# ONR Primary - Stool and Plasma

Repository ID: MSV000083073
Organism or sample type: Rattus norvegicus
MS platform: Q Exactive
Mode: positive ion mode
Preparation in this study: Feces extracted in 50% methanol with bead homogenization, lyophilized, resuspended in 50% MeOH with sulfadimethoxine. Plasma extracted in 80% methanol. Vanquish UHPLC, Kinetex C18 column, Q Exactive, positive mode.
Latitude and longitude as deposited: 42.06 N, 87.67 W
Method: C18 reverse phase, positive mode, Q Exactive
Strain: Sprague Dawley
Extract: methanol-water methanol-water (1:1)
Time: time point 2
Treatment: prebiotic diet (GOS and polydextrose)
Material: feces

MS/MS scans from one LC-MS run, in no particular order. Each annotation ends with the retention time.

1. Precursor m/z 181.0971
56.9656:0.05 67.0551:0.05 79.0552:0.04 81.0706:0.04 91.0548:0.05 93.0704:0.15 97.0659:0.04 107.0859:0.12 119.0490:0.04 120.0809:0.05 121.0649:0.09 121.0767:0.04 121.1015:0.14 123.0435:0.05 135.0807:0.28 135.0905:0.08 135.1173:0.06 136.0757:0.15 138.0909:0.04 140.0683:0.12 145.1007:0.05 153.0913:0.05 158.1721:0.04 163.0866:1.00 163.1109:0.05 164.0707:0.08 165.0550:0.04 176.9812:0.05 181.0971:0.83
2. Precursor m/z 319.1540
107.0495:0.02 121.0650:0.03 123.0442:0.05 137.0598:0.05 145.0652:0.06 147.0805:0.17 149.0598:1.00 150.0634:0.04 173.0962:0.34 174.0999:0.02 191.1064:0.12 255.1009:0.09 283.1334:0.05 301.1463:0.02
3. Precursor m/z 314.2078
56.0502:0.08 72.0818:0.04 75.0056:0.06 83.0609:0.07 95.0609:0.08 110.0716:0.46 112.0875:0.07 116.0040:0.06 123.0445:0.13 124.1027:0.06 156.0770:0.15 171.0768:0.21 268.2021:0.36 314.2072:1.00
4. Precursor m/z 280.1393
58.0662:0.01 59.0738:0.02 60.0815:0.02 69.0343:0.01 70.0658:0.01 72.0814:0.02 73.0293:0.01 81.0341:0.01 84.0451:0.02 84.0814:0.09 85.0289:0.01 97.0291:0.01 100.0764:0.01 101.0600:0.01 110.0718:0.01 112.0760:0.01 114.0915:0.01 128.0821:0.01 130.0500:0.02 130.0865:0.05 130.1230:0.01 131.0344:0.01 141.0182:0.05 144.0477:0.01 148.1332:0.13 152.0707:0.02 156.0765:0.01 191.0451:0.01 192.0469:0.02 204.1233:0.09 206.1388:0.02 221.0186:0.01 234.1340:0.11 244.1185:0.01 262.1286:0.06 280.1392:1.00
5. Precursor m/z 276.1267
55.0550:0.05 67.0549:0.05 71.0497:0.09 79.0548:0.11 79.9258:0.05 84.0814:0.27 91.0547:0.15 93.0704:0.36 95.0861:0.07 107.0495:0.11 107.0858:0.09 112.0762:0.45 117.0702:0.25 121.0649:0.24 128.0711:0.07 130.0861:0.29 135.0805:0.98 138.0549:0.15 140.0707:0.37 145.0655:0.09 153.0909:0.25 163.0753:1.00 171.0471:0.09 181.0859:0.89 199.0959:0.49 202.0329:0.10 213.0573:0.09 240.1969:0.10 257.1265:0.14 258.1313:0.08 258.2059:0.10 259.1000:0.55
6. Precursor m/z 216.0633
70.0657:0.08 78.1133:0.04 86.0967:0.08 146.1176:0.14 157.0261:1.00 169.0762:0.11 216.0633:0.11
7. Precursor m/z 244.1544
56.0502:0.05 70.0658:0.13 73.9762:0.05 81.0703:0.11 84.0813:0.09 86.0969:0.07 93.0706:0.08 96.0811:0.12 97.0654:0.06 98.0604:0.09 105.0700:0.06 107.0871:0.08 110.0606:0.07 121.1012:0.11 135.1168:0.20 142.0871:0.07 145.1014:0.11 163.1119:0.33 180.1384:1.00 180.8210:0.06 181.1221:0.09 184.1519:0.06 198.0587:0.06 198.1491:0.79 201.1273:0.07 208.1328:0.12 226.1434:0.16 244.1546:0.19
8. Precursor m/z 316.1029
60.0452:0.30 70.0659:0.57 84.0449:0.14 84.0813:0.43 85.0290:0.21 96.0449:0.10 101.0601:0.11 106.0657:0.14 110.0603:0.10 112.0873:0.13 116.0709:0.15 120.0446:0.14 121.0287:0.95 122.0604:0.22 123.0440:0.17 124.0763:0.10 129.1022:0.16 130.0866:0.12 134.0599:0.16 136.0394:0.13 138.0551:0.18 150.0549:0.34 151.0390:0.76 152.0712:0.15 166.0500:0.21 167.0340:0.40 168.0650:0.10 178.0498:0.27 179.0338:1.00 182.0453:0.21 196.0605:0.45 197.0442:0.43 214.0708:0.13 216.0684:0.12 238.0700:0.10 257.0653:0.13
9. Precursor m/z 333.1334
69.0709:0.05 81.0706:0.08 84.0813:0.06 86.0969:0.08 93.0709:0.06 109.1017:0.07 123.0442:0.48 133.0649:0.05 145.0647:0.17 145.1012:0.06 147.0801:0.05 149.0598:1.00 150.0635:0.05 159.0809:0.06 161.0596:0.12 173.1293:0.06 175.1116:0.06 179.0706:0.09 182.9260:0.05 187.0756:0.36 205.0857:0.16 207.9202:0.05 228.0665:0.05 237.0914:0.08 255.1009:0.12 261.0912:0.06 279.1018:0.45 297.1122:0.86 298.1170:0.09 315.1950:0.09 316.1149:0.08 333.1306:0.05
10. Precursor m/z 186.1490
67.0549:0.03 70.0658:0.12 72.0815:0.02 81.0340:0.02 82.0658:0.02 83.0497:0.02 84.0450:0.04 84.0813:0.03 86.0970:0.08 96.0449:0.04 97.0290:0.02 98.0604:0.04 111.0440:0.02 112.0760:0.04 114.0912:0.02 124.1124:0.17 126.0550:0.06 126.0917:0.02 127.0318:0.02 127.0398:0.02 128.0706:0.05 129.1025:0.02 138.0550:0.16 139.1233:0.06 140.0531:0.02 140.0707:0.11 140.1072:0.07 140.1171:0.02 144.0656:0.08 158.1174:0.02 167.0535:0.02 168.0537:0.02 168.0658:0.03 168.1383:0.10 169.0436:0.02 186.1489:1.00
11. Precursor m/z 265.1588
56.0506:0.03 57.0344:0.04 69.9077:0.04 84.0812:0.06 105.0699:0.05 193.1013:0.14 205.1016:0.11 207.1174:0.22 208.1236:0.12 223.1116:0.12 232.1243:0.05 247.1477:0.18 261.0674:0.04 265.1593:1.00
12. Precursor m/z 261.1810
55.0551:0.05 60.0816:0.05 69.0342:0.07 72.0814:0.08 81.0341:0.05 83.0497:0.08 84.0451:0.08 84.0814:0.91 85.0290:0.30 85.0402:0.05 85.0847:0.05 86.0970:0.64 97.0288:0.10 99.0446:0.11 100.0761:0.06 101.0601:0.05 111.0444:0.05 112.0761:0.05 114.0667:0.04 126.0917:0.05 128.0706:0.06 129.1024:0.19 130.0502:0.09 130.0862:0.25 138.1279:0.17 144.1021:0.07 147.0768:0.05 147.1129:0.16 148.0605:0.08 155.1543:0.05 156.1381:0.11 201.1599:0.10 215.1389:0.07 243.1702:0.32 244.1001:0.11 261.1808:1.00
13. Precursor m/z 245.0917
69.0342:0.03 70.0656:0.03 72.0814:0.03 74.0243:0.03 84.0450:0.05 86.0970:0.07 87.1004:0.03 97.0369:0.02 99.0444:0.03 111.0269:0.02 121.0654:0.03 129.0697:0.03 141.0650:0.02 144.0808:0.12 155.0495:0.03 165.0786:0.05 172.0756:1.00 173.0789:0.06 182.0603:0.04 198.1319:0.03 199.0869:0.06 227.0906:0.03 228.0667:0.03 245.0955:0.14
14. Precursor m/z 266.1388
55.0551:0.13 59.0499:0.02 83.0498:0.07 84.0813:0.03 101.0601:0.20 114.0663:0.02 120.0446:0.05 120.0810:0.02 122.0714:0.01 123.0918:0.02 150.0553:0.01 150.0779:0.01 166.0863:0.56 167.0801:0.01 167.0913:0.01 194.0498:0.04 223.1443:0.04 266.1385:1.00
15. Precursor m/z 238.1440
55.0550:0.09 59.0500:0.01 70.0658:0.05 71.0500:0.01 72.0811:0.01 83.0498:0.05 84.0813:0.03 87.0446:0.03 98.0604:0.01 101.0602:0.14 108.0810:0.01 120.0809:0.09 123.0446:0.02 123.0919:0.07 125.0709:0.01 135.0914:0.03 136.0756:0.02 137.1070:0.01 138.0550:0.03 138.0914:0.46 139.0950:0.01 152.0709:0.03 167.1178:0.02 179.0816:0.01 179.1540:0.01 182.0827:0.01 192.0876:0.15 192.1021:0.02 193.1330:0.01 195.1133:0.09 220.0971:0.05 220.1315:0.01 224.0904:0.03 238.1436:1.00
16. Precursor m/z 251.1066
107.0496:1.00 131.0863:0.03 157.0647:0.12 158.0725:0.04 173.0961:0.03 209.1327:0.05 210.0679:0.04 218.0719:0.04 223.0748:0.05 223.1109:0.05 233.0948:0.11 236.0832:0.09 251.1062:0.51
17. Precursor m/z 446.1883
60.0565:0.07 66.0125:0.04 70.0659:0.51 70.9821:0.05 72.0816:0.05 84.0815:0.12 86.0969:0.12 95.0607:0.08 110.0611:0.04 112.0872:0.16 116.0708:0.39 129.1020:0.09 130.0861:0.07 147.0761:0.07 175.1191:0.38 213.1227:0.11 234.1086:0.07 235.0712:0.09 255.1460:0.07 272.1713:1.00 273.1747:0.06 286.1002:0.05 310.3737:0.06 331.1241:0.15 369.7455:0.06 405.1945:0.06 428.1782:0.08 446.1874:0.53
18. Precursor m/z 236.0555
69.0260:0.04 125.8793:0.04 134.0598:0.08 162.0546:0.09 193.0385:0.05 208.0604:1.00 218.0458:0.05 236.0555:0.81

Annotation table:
1 (181.0971): Ion formula C9H13N2O2+; adduct and structure open. Elutes at 2.6 min.
Annotated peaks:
  181.0971 = C9H13N2O2+ precursor
  164.0707 = C9H10NO2+ loss of NH3
  163.0866 = C9H11N2O+ loss of H2O
  136.0757 = C8H10NO+ loss of CH3NO
  123.0435 = C7H7O2+ loss of C2H6N2
  121.0649 = C8H9O+ loss of CH4N2O
  120.0809 = C8H10N+ loss of CH3NO2
  107.0859 = C8H11+ loss of CH2N2O2
  97.0659 = C6H9O+ loss of C3H4N2O
  93.0704 = C7H9+ loss of C2H4N2O2
  91.0548 = C7H7+ loss of C2H6N2O2
  79.0552 = C6H7+
  67.0551 = C5H7+
2 (319.1540): Ion formula probably C18H23O5+. Elutes at 2.6 min.
Annotated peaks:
  283.1334 = C18H19O3+ loss of 2 H2O
  191.1064 = C12H15O2+
  173.0962 = C12H13O+
  149.0598 = C9H9O2+
  147.0805 = C10H11O+
  145.0652 = C10H9O+
  137.0598 = C8H9O2+
  123.0442 = C7H7O2+
3 (314.2078): Ion formula C15H28N3O4+; adduct and structure open. Elutes at 0.9 min.
Annotated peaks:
  314.2072 = C15H28N3O4+ precursor
  268.2021 = C14H26N3O2+ loss of CH2O2
  171.0768 = C7H11N2O3+
  156.0770 = C6H10N3O2+
  123.0445 = C7H7O2+
  112.0875 = C5H10N3+
  110.0716 = C5H8N3+
  95.0609 = C5H7N2+
  83.0609 = C4H7N2+
  72.0818 = C4H10N+
  56.0502 = C3H6N+
4 (280.1393): Ion formula probably C11H22NO7+. Elutes at 0.3 min.
Annotated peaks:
  280.1392 = C11H22NO7+ precursor
  262.1286 = C11H20NO6+ loss of H2O
  244.1185 = C11H18NO5+ loss of 2 H2O
  234.1340 = C10H20NO5+ loss of CH2O2
  206.1388 = C9H20NO4+ loss of C2H2O3
  204.1233 = C9H18NO4+ loss of C2H4O3
  152.0707 = C8H10NO2+
  148.1332 = C7H18NO2+
  141.0182 = C6H5O4+
  131.0344 = C5H7O4+
  130.1230 = C7H16NO+
  130.0865 = C6H12NO2+
  130.0500 = C5H8NO3+
  114.0915 = C6H12NO+
  112.0760 = C6H10NO+
  101.0600 = C5H9O2+
  100.0764 = C5H10NO+
  97.0291 = C5H5O2+
  85.0289 = C4H5O2+
  84.0814 = C5H10N+
  84.0451 = C4H6NO+
  81.0341 = C5H5O+
  73.0293 = C3H5O2+
  72.0814 = C4H10N+
  70.0658 = C4H8N+
  69.0343 = C4H5O+
  60.0815 = C3H10N+
  58.0662 = C3H8N+
5 (276.1267): Ion formula C12H22NO4S+; adduct and structure open. Elutes at 2.5 min.
Annotated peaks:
  259.1000 = C12H19O4S+ loss of NH3
  199.0959 = C10H15O4+ loss of C2H7NS
  181.0859 = C10H13O3+ loss of C2H9NOS
  171.0471 = C8H11O2S+
  163.0753 = C10H11O2+
  153.0909 = C9H13O2+
  145.0655 = C10H9O+
  135.0805 = C9H11O+
  121.0649 = C8H9O+
  117.0702 = C9H9+
  107.0858 = C8H11+
  107.0495 = C7H7O+
  95.0861 = C7H11+
  93.0704 = C7H9+
  91.0547 = C7H7+
  79.0548 = C6H7+
  71.0497 = C4H7O+
  67.0549 = C5H7+
  55.0550 = C4H7+
6 (216.0633): Ion formula C10H11NNaO3+; adduct and structure open. This ion alone may not settle the call. (p = 0.93). Elutes at 2.0 min.
Annotated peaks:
  216.0633 = C10H11NNaO3+ precursor
  157.0261 = C8H6NaO2+ loss of C2H5NO
  70.0657 = C4H8N+
7 (244.1544): Ion formula C12H22NO4+; adduct and structure open. Elutes at 2.6 min.
Annotated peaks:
  244.1546 = C12H22NO4+ precursor
  226.1434 = C12H20NO3+ loss of H2O
  208.1328 = C12H18NO2+ loss of 2 H2O
  198.1491 = C11H20NO2+ loss of CH2O2
  181.1221 = C11H17O2+ loss of CH5NO2
  180.1384 = C11H18NO+ loss of CH2O2 + H2O
  163.1119 = C11H15O+ loss of CH7NO3
  145.1014 = C11H13+ loss of CH9NO4
  142.0871 = C7H12NO2+
  135.1168 = C10H15+
  121.1012 = C9H13+
  110.0606 = C6H8NO+
  105.0700 = C8H9+
  98.0604 = C5H8NO+
  97.0654 = C6H9O+
  96.0811 = C6H10N+
  93.0706 = C7H9+
  86.0969 = C5H12N+
  84.0813 = C5H10N+
  81.0703 = C6H9+
  70.0658 = C4H8N+
  56.0502 = C3H6N+
8 (316.1029): Ion formula probably C13H18NO8+. (p = 0.76). Elutes at 0.4 min.
Possible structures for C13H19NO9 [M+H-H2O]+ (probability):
  5-N-Acetyl-9-O-acetyl-2-deoxy-2,3-didehydro-neuraminic acid, CC(=O)NC1C(O)C=C(C(=O)O)OC1C(O)C(O)COC(C)=O, p=0.12
  not listed, p=0.88
Annotated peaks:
  257.0653 = C11H13O7+ loss of C2H5NO
  214.0708 = C9H12NO5+
  197.0442 = C9H9O5+
  196.0605 = C9H10NO4+
  182.0453 = C8H8NO4+
  179.0338 = C9H7O4+
  178.0498 = C9H8NO3+
  168.0650 = C8H10NO3+
  167.0340 = C8H7O4+
  166.0500 = C8H8NO3+
  152.0712 = C8H10NO2+
  151.0390 = C8H7O3+
  150.0549 = C8H8NO2+
  138.0551 = C7H8NO2+
  136.0394 = C7H6NO2+
  134.0599 = C8H8NO+
  130.0866 = C6H12NO2+
  124.0763 = C7H10NO+
  123.0440 = C7H7O2+
  122.0604 = C7H8NO+
  121.0287 = C7H5O2+
  120.0446 = C7H6NO+
  116.0709 = C5H10NO2+
  110.0603 = C6H8NO+
  106.0657 = C7H8N+
  101.0601 = C5H9O2+
  96.0449 = C5H6NO+
  85.0290 = C4H5O2+
  84.0813 = C5H10N+
  84.0449 = C4H6NO+
  70.0659 = C4H8N+
  60.0452 = C2H6NO+
9 (333.1334): Ion formula C18H21O6+; adduct and structure open. (p = 1.00). Elutes at 2.7 min.
Annotated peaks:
  333.1306 = C18H21O6+ precursor
  297.1122 = C18H17O4+ loss of 2 H2O
  279.1018 = C18H15O3+ loss of 3 H2O
  261.0912 = C18H13O2+ loss of H8O4
  237.0914 = C16H13O2+ loss of C2H8O4
  205.0857 = C12H13O3+
  187.0756 = C12H11O2+
  179.0706 = C10H11O3+
  175.1116 = C12H15O+
  161.0596 = C10H9O2+
  159.0809 = C11H11O+
  149.0598 = C9H9O2+
  147.0801 = C10H11O+
  145.1012 = C11H13+
  145.0647 = C10H9O+
  133.0649 = C9H9O+
  123.0442 = C7H7O2+
  109.1017 = C8H13+
  93.0709 = C7H9+
  81.0706 = C6H9+
  69.0709 = C5H9+
10 (186.1490): C10H20NO2+; most likely C10H19NO2 as [M+H]+. No structure assigned. Elutes at 0.5 min.
Annotated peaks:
  186.1489 = C10H20NO2+ precursor
  168.1383 = C10H18NO+ loss of H2O
  158.1174 = C8H16NO2+ loss of C2H4
  140.1072 = C8H14NO+ loss of C2H6O
  128.0706 = C6H10NO2+ loss of C4H10
  126.0917 = C7H12NO+ loss of C3H8O
  124.1124 = C8H14N+ loss of C2H6O2
  114.0912 = C6H12NO+ loss of C4H8O
  112.0760 = C6H10NO+ loss of C4H10O
  98.0604 = C5H8NO+ loss of C5H12O
  97.0290 = C5H5O2+ loss of C5H15N
  96.0449 = C5H6NO+ loss of C5H14O
  86.0970 = C5H12N+
  84.0813 = C5H10N+
  84.0450 = C4H6NO+
  83.0497 = C5H7O+
  82.0658 = C5H8N+
  81.0340 = C5H5O+
  72.0815 = C4H10N+
  70.0658 = C4H8N+
  67.0549 = C5H7+
11 (265.1588): Formula only (level 4): ion C19H21O+; adduct uncertain. Elutes at 2.3 min.
Annotated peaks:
  265.1593 = C19H21O+ precursor
  247.1477 = C19H19+ loss of H2O
  232.1243 = C18H16+•
  223.1116 = C16H15O+ loss of C3H6
  207.1174 = C16H15+ loss of C3H6O
  205.1016 = C16H13+ loss of C3H8O
  193.1013 = C15H13+ loss of C4H8O
  105.0699 = C8H9+
  57.0344 = C3H5O+
12 (261.1810): C12H25N2O4+; most likely C12H24N2O4 as [M+H]+. No structure assigned. (p = 0.94). Elutes at 0.4 min.
Possible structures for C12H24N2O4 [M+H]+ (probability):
  CCC(O)CNCCCCC(NC(C)=O)C(=O)O (in silico), p=0.05
  CC(=O)NC(CCCCNC(C)C(C)O)C(=O)O (in silico), p=0.03
  CCCC(O)CC(=O)NC(CCCCN)C(=O)O (in silico), p=0.03
  not listed, p=0.89
Annotated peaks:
  261.1808 = C12H25N2O4+ precursor
  243.1702 = C12H23N2O3+ loss of H2O
  215.1389 = C10H19N2O3+ loss of C2H6O
  201.1599 = C10H21N2O2+ loss of C2H4O2
  156.1381 = C9H18NO+
  155.1543 = C9H19N2+
  148.0605 = C5H10NO4+
  147.1129 = C6H15N2O2+
  147.0768 = C5H11N2O3+
  144.1021 = C7H14NO2+
  138.1279 = C9H16N+
  130.0862 = C6H12NO2+
  130.0502 = C5H8NO3+
  129.1024 = C6H13N2O+
  128.0706 = C6H10NO2+
  126.0917 = C7H12NO+
  112.0761 = C6H10NO+
  111.0444 = C6H7O2+
  101.0601 = C5H9O2+
  100.0761 = C5H10NO+
  99.0446 = C5H7O2+
  97.0288 = C5H5O2+
  86.0970 = C5H12N+
  85.0402 = C3H5N2O+
  85.0290 = C4H5O2+
  84.0814 = C5H10N+
  84.0451 = C4H6NO+
  83.0497 = C5H7O+
  81.0341 = C5H5O+
  72.0814 = C4H10N+
  69.0342 = C4H5O+
  60.0816 = C3H10N+
  55.0551 = C4H7+
13 (245.0917): C13H13N2O3+; most likely C13H12N2O3 as [M+H]+. No structure assigned. Elutes at 0.7 min.
Possible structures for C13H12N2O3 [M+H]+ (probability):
  O=Cn1c2c(c3ccccc31)CC(C(=O)O)NC2, p=0.24
  O=C1Cc2[nH]c3ccccc3c2CC(C(=O)O)N1, p=0.06
  O=CC1NC(C(=O)O)Cc2c1[nH]c1ccccc21 (in silico), p=0.05
  O=C1C=C2C=CC=C3NC=C(CC(C(=O)O)N1)C23, p=0.04
  not listed, p=0.61
Annotated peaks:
  199.0869 = C12H11N2O+ loss of CH2O2
  172.0756 = C11H10NO+ loss of C2H3NO2
  144.0808 = C10H10N+
  84.0450 = C4H6NO+
14 (266.1388): Ion formula C14H20NO4+; adduct and structure open. Elutes at 0.5 min.
Annotated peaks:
  266.1385 = C14H20NO4+ precursor
  166.0863 = C9H12NO2+
  120.0810 = C8H10N+
  120.0446 = C7H6NO+
  101.0601 = C5H9O2+
  84.0813 = C5H10N+
  83.0498 = C5H7O+
  55.0551 = C4H7+
15 (238.1440): Ion formula C13H20NO3+; adduct and structure open. (p = 0.99). Elutes at 0.5 min.
Possible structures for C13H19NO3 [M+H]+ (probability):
  7-Angelylretronecine, CC=C(C)C(=O)OC1CCN2CC=C(CO)C12, p=0.38
  CC=C(C)C(=O)OCC1=CCN2CCC(O)C12, p=0.07
  CC=C(C)C(=O)OCC1=CCN2CC(O)CC12, p=0.06
  CC=C(C)C(=O)OC1CC2C(CO)=CCN2C1, p=0.05
  not listed, p=0.44
Annotated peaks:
  238.1436 = C13H20NO3+ precursor
  192.1021 = C11H14NO2+ loss of C2H6O
  152.0709 = C8H10NO2+ loss of C5H10O
  138.0914 = C8H12NO+
  138.0550 = C7H8NO2+
  136.0756 = C8H10NO+
  120.0809 = C8H10N+
  101.0602 = C5H9O2+
  87.0446 = C4H7O2+
  84.0813 = C5H10N+
  83.0498 = C5H7O+
  70.0658 = C4H8N+
  55.0550 = C4H7+
16 (251.1066): Ion formula C17H15O2+; adduct and structure open. (p = 0.99). Elutes at 2.7 min.
Annotated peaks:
  251.1062 = C17H15O2+ precursor
  223.0748 = C15H11O2+ loss of C2H4
  157.0647 = C11H9O+ loss of C6H6O
  107.0496 = C7H7O+
17 (446.1883): C17H28N5O9+; most likely C17H27N5O9 as [M+H]+. No structure assigned. Class: Carboxylic acids and derivatives. Elutes at 0.5 min.
Annotated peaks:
  446.1874 = C17H28N5O9+ precursor
  428.1782 = C17H26N5O8+ loss of H2O
  331.1241 = C12H19N4O7+
  286.1002 = C6H16N5O8+
  272.1713 = C11H22N5O3+
  255.1460 = C11H19N4O3+
  235.0712 = C11H11N2O4+
  234.1086 = C8H16N3O5+
  213.1227 = C8H15N5O2+•
  175.1191 = C6H15N4O2+
  147.0761 = C5H11N2O3+
  130.0861 = C6H12NO2+
  129.1020 = C6H13N2O+
  116.0708 = C5H10NO2+
  112.0872 = C5H10N3+
  110.0611 = C6H8NO+
  95.0607 = C5H7N2+
  86.0969 = C5H12N+
  84.0815 = C5H10N+
  72.0816 = C4H10N+
  70.0659 = C4H8N+
18 (236.0555): C11H10NO5+; most likely C11H9NO5 as [M+H]+. No structure assigned. (p = 0.97). Elutes at 1.2 min.
Annotated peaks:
  236.0555 = C11H10NO5+ precursor
  218.0458 = C11H8NO4+ loss of H2O
  208.0604 = C10H10NO4+ loss of CO
  162.0546 = C9H8NO2+ loss of C2H2O3
  134.0598 = C8H8NO+
